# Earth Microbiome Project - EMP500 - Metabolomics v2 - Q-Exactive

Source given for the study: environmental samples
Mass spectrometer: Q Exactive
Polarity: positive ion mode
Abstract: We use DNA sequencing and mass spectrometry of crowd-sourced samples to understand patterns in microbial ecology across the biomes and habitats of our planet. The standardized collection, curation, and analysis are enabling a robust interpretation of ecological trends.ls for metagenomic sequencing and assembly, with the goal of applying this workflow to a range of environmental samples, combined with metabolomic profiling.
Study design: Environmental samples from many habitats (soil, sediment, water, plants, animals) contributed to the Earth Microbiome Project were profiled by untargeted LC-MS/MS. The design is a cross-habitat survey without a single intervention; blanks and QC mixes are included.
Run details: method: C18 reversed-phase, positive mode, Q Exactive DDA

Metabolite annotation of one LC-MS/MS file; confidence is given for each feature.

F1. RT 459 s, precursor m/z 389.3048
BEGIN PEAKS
mz 389.304; i 0.15; label precursor
mz 137.060; i 1.00; label C8H9O2+
mz 135.117; i 0.07; label C10H15+
mz 121.101; i 0.09; label C9H13+
mz 111.044; i 0.12; label C6H7O2+
mz 109.101; i 0.14; label C8H13+
mz 95.086; i 0.20; label C7H11+
mz 81.070; i 0.21; label C6H9+
mz 69.070; i 0.07; label C5H9+
mz 67.055; i 0.07; label C5H7+
END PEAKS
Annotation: Composition C25H41O3+; not identified further.

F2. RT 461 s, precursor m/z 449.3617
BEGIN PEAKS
mz 449.367; i 0.21; label precursor
mz 431.352; i 1.00; label C28H47O3+ (H2O lost)
mz 347.294; i 0.31; label C23H39O2+
mz 177.127; i 0.16; label C12H17O+
mz 135.080; i 0.15; label C9H11O+
mz 109.065; i 0.16; label C7H9O+
mz 95.085; i 0.19; label C7H11+
mz 85.065; i 0.46; label C5H9O+
mz 81.070; i 0.16; label C6H9+
mz 57.070; i 0.61; label C4H9+
END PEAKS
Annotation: Ion formula probably C28H49O4+.

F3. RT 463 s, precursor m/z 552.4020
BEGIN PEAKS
mz 552.401; i 0.11; label precursor
mz 534.395; i 0.04
mz 511.332; i 0.03
mz 369.336; i 0.03
mz 236.963; i 0.03
mz 184.073; i 1.00; label C5H15NO4P+
mz 125.000; i 0.07; label C2H6O4P+
mz 104.107; i 0.91; label C5H14NO+
mz 86.096; i 0.18; label C5H12N+
mz 60.081; i 0.05; label C3H10N+
END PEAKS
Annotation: Level 3: LPC 20:0 | C28H58NO7P | [M+H]+.

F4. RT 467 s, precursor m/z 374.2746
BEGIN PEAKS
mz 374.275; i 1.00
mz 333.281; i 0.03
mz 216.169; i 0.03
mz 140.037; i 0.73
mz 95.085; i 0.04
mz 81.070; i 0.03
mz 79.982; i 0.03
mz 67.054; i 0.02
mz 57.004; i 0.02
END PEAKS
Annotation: No confident match or formula.

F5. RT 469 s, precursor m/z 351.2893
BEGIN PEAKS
mz 333.279; i 0.42; label C22H37O2+ (H2O lost)
mz 235.206; i 1.00; label C16H27O+
mz 135.117; i 0.31; label C10H15+
mz 121.101; i 0.32; label C9H13+
mz 109.101; i 0.18; label C8H13+
mz 107.086; i 0.20; label C8H11+
mz 95.085; i 0.32; label C7H11+
mz 93.070; i 0.35; label C7H9+
mz 81.070; i 0.35; label C6H9+
mz 67.055; i 0.23; label C5H7+
END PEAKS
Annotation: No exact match. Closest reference: FA 18:3;O ([M+H]+ 295.2268), shifted by +56.0626 (+C4H8). 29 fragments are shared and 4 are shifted. That gives C22H38O3 ([M+H]+). Suggests C4H8 more (longer chain). The link is tentative.

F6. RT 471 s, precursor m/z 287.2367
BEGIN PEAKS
mz 287.237; i 1.00; label precursor
mz 269.226; i 0.55; label C20H29+ (H2O lost)
mz 171.117; i 0.12; label C13H15+
mz 161.096; i 0.12; label C11H13O+
mz 157.101; i 0.14; label C12H13+
mz 145.101; i 0.13; label C11H13+
mz 131.085; i 0.25; label C10H11+
mz 117.070; i 0.15; label C9H9+
mz 105.070; i 0.28; label C8H9+
mz 71.086; i 0.12; label C5H11+
END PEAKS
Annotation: Composition C20H31O+; not identified further.

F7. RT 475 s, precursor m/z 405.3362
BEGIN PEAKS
mz 405.337; i 1.00; label precursor
mz 387.326; i 0.51; label C26H43O2+ (H2O lost)
mz 179.143; i 0.25; label C12H19O+
mz 121.101; i 0.28; label C9H13+
mz 109.101; i 0.27; label C8H13+
mz 95.086; i 0.35; label C7H11+
mz 93.070; i 0.26; label C7H9+
mz 71.086; i 0.26; label C5H11+
mz 67.054; i 0.26; label C5H7+
mz 57.070; i 0.29; label C4H9+
END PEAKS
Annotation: Composition C26H45O3+; not identified further.

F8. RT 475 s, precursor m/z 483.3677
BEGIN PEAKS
mz 437.362; i 0.48; label C27H49O4+ (CH2O2 lost)
mz 315.253; i 0.20; label C18H35O4+
mz 309.278; i 0.32; label C20H37O2+
mz 171.138; i 1.00; label C10H19O2+
mz 99.080; i 0.31; label C6H11O+
mz 97.101; i 0.26; label C7H13+
mz 95.086; i 0.29; label C7H11+
mz 81.070; i 0.26; label C6H9+
mz 71.086; i 0.25; label C5H11+
mz 69.070; i 0.27; label C5H9+
END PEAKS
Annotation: C28H51O6+; most likely C28H50O6 as [M+H]+. No structure assigned.

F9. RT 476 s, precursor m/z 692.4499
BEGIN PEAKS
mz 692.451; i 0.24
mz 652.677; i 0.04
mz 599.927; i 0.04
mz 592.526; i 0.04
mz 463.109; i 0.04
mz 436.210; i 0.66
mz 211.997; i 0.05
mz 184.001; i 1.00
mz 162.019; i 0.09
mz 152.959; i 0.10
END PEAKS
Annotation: No confident match or formula.

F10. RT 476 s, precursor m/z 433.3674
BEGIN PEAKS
mz 415.357; i 1.00; label C28H47O2+ (H2O lost)
mz 387.362; i 0.27; label C27H47O+ (CH2O2 lost)
mz 191.143; i 0.08; label C13H19O+
mz 179.143; i 0.08; label C12H19O+
mz 175.148; i 0.08; label C13H19+
mz 161.132; i 0.08; label C12H17+
mz 133.101; i 0.10; label C10H13+
mz 119.085; i 0.10; label C9H11+
mz 95.085; i 0.08; label C7H11+
mz 81.070; i 0.06; label C6H9+
END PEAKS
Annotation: Composition C28H49O3+; not identified further.

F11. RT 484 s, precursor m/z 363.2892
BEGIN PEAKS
mz 363.289; i 1.00; label precursor
mz 307.226; i 0.13; label C19H31O3+ (C4H8 lost)
mz 179.143; i 0.17; label C12H19O+
mz 140.038; i 0.08
mz 123.080; i 0.21; label C8H11O+
mz 109.101; i 0.06; label C8H13+
mz 95.085; i 0.11; label C7H11+
mz 90.977; i 0.10
mz 81.070; i 0.10; label C6H9+
mz 69.070; i 0.06; label C5H9+
END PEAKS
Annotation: Composition C23H39O3+; not identified further.
Candidates for C23H38O3 [M+H]+, with the chance of each: methyl 11-(3,4-dimethyl-5-pentylfuran-2-yl)undec-10-enoate, CCCCCc1oc(C=CCCCCCCCCC(=O)OC)c(C)c1C: 0.29 | not listed: 0.71

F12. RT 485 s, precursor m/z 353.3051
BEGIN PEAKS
mz 335.294; i 0.43; label C22H39O2+ (H2O lost)
mz 137.133; i 0.21; label C10H17+
mz 123.117; i 0.33; label C9H15+
mz 109.101; i 0.56; label C8H13+
mz 97.101; i 0.15; label C7H13+
mz 95.085; i 1.00; label C7H11+
mz 83.086; i 0.24; label C6H11+
mz 81.070; i 0.83; label C6H9+
mz 69.070; i 0.22; label C5H9+
mz 67.055; i 0.53; label C5H7+
END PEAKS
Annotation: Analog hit: FA 18:1;O2 | [M+H-H2O]+ | delta +56.0626 | +C4H8. (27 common, 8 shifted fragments) That gives C22H41O3+. Reads as C4H8 more (longer chain). The formula is firmer than the structure.

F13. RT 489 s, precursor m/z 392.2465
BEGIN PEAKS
mz 392.247; i 0.10; label precursor
mz 140.037; i 1.00; label C3H10NO3S+
mz 123.117; i 0.03
mz 109.101; i 0.06; label C8H13+
mz 97.101; i 0.02
mz 95.086; i 0.13; label C7H11+
mz 83.086; i 0.04
mz 81.070; i 0.07; label C6H9+
mz 69.070; i 0.05; label C5H9+
mz 67.055; i 0.04
END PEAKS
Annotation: Ion formula probably C19H38NO5S+.

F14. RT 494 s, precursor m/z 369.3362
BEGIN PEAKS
mz 369.337; i 1.00; label precursor
mz 109.101; i 0.15; label C8H13+
mz 97.101; i 0.15; label C7H13+
mz 95.086; i 0.27; label C7H11+
mz 85.101; i 0.34; label C6H13+
mz 83.086; i 0.14; label C6H11+
mz 81.070; i 0.18; label C6H9+
mz 71.086; i 0.51; label C5H11+
mz 57.070; i 0.63; label C4H9+
mz 57.034; i 0.20; label C3H5O+
END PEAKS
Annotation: Composition C23H45O3+; not identified further.

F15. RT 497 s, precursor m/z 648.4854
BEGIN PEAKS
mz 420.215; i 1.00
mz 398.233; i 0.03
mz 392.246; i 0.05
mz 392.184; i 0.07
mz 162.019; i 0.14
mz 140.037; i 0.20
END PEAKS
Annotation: No annotation.

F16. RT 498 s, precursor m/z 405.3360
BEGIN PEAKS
mz 405.336; i 1.00; label precursor
mz 387.326; i 0.08; label C26H43O2+ (H2O lost)
mz 349.273; i 0.08; label C22H37O3+ (C4H8 lost)
mz 179.143; i 0.20; label C12H19O+
mz 151.112; i 0.41; label C10H15O+
mz 123.080; i 0.15; label C8H11O+
mz 121.101; i 0.05; label C9H13+
mz 109.101; i 0.05; label C8H13+
mz 95.085; i 0.08; label C7H11+
mz 81.070; i 0.07; label C6H9+
END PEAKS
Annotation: Ion formula probably C26H45O3+.

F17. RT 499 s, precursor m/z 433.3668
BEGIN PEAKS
mz 433.369; i 1.00; label precursor
mz 415.358; i 0.10; label C28H47O2+ (H2O lost)
mz 415.317; i 0.10
mz 377.304; i 0.08; label C24H41O3+ (C4H8 lost)
mz 179.143; i 0.76; label C12H19O+
mz 123.080; i 0.22; label C8H11O+
mz 121.101; i 0.10; label C9H13+
mz 109.101; i 0.06; label C8H13+
mz 95.086; i 0.12; label C7H11+
mz 81.070; i 0.09; label C6H9+
END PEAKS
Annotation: Ion formula probably C28H49O3+.

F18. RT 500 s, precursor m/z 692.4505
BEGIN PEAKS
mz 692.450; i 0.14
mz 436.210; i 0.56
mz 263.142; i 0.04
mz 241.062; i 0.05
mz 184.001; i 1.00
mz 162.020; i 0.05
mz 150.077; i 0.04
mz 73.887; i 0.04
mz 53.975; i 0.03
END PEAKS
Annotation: Not annotated.

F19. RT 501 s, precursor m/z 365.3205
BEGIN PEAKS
mz 365.320; i 1.00; label precursor
mz 159.117; i 0.13; label C12H15+
mz 157.101; i 0.11; label C12H13+
mz 145.101; i 0.11; label C11H13+
mz 111.117; i 0.14; label C8H15+
mz 109.101; i 0.13; label C8H13+
mz 107.086; i 0.16; label C8H11+
mz 95.085; i 0.15; label C7H11+
mz 81.070; i 0.35; label C6H9+
mz 69.070; i 0.37; label C5H9+
END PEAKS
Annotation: Composition C27H41+; not identified further. Class: Steroids and steroid derivatives.
Candidates for C27H44O2 [M+H-2H2O]+, with the chance of each: CC(C)=CCCC(C)C1CCC2C3C(O)C=C4CC(O)CCC4(C)C3CCC12C: 0.09 | cholesta-5,7-dien-3beta,25-diol, CC(CCCC(C)(C)O)C1CCC2C3=CC=C4CC(O)CCC4(C)C3CCC21C: 0.04 | not listed: 0.87

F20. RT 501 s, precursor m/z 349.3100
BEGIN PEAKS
mz 349.311; i 0.35; label precursor
mz 179.143; i 0.25; label C12H19O+
mz 123.117; i 0.21; label C9H15+
mz 109.101; i 0.55; label C8H13+
mz 97.101; i 0.16; label C7H13+
mz 95.085; i 1.00; label C7H11+
mz 83.086; i 0.15; label C6H11+
mz 81.070; i 0.74; label C6H9+
mz 69.070; i 0.17; label C5H9+
mz 67.055; i 0.46; label C5H7+
END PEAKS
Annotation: Level 3: related to FA 20:3, with +C3H6 (+42.0470 Da). 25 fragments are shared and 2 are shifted. So [M+H]+ of C23H40O2. Likely change: C3H6 more (longer chain). The scaffold is a hypothesis.

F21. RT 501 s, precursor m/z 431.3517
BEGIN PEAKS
mz 431.353; i 1.00; label precursor
mz 389.341; i 0.07; label C26H45O2+ (C2H2O lost)
mz 191.143; i 0.07; label C13H19O+
mz 177.127; i 0.26; label C12H17O+
mz 135.080; i 0.33; label C9H11O+
mz 123.080; i 0.07; label C8H11O+
mz 109.065; i 0.05; label C7H9O+
mz 107.086; i 0.05; label C8H11+
mz 95.085; i 0.06; label C7H11+
mz 81.070; i 0.07; label C6H9+
END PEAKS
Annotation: Composition C28H47O3+; not identified further.

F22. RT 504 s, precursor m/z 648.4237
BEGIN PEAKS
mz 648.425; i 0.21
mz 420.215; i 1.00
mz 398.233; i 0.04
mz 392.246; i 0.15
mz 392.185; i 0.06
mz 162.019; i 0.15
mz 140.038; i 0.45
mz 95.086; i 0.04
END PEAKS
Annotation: No annotation.

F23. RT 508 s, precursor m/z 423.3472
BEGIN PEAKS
mz 387.326; i 0.47; label C26H43O2+ (2 H2O lost)
mz 153.091; i 1.00; label C9H13O2+
mz 135.080; i 0.64; label C9H11O+
mz 115.039; i 0.46; label C5H7O3+
mz 95.086; i 0.57; label C7H11+
mz 87.044; i 0.75; label C4H7O2+
mz 81.070; i 0.70; label C6H9+
mz 71.086; i 0.54; label C5H11+
mz 67.055; i 0.78; label C5H7+
mz 57.070; i 0.55; label C4H9+
END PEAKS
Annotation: Ion formula probably C26H47O4+.

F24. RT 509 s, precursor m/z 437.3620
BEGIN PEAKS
mz 419.352; i 1.00; label C27H47O3+ (H2O lost)
mz 401.341; i 0.97; label C27H45O2+ (2 H2O lost)
mz 373.346; i 0.30; label C26H45O+ (CH2O2 + H2O lost)
mz 293.284; i 0.18; label C20H37O+
mz 165.127; i 0.70; label C11H17O+
mz 99.080; i 0.23; label C6H11O+
mz 95.086; i 0.25; label C7H11+
mz 81.070; i 0.27; label C6H9+
mz 71.086; i 0.29; label C5H11+
mz 69.070; i 0.16; label C5H9+
END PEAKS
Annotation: Composition C27H49O4+; not identified further.

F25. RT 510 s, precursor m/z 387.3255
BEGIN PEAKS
mz 387.326; i 0.77; label precursor
mz 346.241; i 0.81
mz 145.101; i 0.68; label C11H13+
mz 131.086; i 0.88; label C10H11+
mz 121.101; i 0.79; label C9H13+
mz 117.070; i 0.80; label C9H9+
mz 95.086; i 0.80; label C7H11+
mz 81.070; i 1.00; label C6H9+
mz 71.086; i 0.60; label C5H11+
mz 57.070; i 0.68; label C4H9+
END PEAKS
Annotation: Composition C26H43O2+; not identified further.

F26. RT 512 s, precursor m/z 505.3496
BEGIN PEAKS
mz 505.349; i 0.19; label precursor
mz 391.282; i 1.00; label C22H40NaO4+
mz 335.219; i 0.08; label C18H32NaO4+
mz 193.120; i 0.11; label C10H18NaO2+
mz 91.867; i 0.02
END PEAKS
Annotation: Composition C28H50NaO6+; not identified further. Another ion of the same compound would help confirm this.

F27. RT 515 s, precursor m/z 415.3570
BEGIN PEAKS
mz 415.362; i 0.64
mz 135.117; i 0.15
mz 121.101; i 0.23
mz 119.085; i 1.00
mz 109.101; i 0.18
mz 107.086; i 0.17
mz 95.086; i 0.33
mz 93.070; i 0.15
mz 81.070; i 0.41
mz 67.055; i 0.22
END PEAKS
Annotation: Not annotated.

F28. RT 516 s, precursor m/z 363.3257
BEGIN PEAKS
mz 363.326; i 0.34; label precursor
mz 123.117; i 0.26; label C9H15+
mz 109.101; i 0.62; label C8H13+
mz 97.101; i 0.15; label C7H13+
mz 95.085; i 1.00; label C7H11+
mz 83.086; i 0.17; label C6H11+
mz 81.070; i 0.87; label C6H9+
mz 69.070; i 0.20; label C5H9+
mz 67.055; i 0.56; label C5H7+
mz 55.055; i 0.11; label C4H7+
END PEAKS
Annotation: Composition C24H43O2+; not identified further. Class: Fatty Acyls.

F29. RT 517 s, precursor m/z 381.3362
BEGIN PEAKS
mz 363.325; i 0.44; label C24H43O2+ (H2O lost)
mz 345.315; i 0.13; label C24H41O+ (2 H2O lost)
mz 123.117; i 0.31; label C9H15+
mz 109.101; i 0.63; label C8H13+
mz 97.101; i 0.18; label C7H13+
mz 95.085; i 1.00; label C7H11+
mz 83.086; i 0.23; label C6H11+
mz 81.070; i 0.83; label C6H9+
mz 69.070; i 0.24; label C5H9+
mz 67.055; i 0.42; label C5H7+
END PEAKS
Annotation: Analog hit: FA 22:1 | [M+H]+ | delta +42.0106 | +C2H2O. 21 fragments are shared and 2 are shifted. Likely C24H44O3, observed as [M+H]+. The link is tentative.

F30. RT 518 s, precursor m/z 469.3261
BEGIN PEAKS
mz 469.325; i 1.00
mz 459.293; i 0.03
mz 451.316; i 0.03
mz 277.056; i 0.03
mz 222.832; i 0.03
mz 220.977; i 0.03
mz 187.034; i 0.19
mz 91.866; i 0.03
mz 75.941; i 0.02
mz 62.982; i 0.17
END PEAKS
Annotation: Unknown.

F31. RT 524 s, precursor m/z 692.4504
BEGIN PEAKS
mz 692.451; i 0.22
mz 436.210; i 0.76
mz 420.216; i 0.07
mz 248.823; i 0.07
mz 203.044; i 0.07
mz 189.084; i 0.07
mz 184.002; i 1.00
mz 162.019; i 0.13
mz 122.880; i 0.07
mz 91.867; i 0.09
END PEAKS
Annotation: Not annotated.

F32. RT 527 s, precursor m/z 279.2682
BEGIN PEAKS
mz 279.268; i 1.00; label precursor
mz 261.257; i 0.48; label C19H33+ (H2O lost)
mz 135.117; i 0.26; label C10H15+
mz 121.101; i 0.32; label C9H13+
mz 109.101; i 0.33; label C8H13+
mz 97.101; i 0.40; label C7H13+
mz 95.085; i 0.54; label C7H11+
mz 83.086; i 0.44; label C6H11+
mz 81.070; i 0.54; label C6H9+
mz 69.070; i 0.41; label C5H9+
END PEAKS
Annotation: Composition C19H35O+; not identified further.

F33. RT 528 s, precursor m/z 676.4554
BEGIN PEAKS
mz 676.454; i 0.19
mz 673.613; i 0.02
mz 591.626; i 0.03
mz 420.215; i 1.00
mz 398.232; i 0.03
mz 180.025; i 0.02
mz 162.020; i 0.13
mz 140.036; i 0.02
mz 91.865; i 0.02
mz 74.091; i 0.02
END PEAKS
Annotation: No confident match or formula.

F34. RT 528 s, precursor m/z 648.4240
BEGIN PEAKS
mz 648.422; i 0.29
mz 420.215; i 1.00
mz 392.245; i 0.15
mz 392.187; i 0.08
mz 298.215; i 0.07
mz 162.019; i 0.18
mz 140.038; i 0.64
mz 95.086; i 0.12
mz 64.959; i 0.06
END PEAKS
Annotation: No annotation.

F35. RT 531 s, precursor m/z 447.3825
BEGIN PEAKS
mz 415.357; i 1.00; label C28H47O2+ (CH4O lost)
mz 387.362; i 0.35; label C27H47O+ (C2H4O2 lost)
mz 179.143; i 0.11; label C12H19O+
mz 175.148; i 0.09; label C13H19+
mz 161.132; i 0.08; label C12H17+
mz 133.101; i 0.09; label C10H13+
mz 121.101; i 0.08; label C9H13+
mz 119.085; i 0.09; label C9H11+
mz 107.085; i 0.10; label C8H11+
mz 95.085; i 0.12; label C7H11+
END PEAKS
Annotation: Composition C29H51O3+; not identified further.

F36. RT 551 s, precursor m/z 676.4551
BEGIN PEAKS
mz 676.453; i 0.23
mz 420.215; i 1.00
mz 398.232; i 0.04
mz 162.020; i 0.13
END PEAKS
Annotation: Unknown.

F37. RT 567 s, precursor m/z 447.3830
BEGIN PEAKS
mz 447.383; i 0.95; label precursor
mz 415.356; i 0.07; label C28H47O2+ (CH4O lost)
mz 179.143; i 1.00; label C12H19O+
mz 123.081; i 0.15; label C8H11O+
mz 121.101; i 0.04
mz 109.101; i 0.05; label C8H13+
mz 95.085; i 0.08; label C7H11+
mz 81.070; i 0.06; label C6H9+
mz 71.086; i 0.05; label C5H11+
mz 69.070; i 0.05; label C5H9+
END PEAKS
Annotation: Composition C29H51O3+; not identified further.

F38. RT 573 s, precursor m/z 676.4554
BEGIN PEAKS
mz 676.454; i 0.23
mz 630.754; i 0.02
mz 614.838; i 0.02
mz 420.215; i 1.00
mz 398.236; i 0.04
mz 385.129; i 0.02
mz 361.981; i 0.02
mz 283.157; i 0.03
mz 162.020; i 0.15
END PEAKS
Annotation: No annotation.

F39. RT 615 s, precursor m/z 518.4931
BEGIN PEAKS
mz 386.211; i 0.04
mz 280.263; i 0.16; label C18H34NO+
mz 262.253; i 1.00; label C18H32N+
mz 250.254; i 0.07
mz 95.085; i 0.05; label C7H11+
mz 94.065; i 0.12; label C6H8N+
mz 93.070; i 0.05; label C7H9+
mz 92.923; i 0.03
mz 81.070; i 0.07; label C6H9+
mz 71.086; i 0.03
END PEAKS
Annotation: C34H64NO2+; most likely C34H65NO3 as [M+H-H2O]+. No structure assigned.

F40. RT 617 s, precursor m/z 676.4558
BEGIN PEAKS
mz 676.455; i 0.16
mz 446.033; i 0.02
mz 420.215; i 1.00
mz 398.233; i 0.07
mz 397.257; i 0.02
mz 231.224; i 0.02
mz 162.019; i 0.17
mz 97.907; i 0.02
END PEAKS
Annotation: No confident match or formula.

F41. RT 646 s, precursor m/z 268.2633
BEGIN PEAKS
mz 268.263; i 1.00; label precursor
mz 219.211; i 0.08; label C16H27+ (CH7NO lost)
mz 128.107; i 0.11; label C7H14NO+
mz 114.091; i 0.11; label C6H12NO+
mz 100.076; i 0.08; label C5H10NO+
mz 90.977; i 0.11
mz 83.086; i 0.11; label C6H11+
mz 69.070; i 0.08; label C5H9+
mz 58.029; i 0.15; label C2H4NO+
mz 57.070; i 0.11; label C4H9+
END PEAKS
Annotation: Composition C17H34NO+; not identified further. Class: Fatty Acyls.
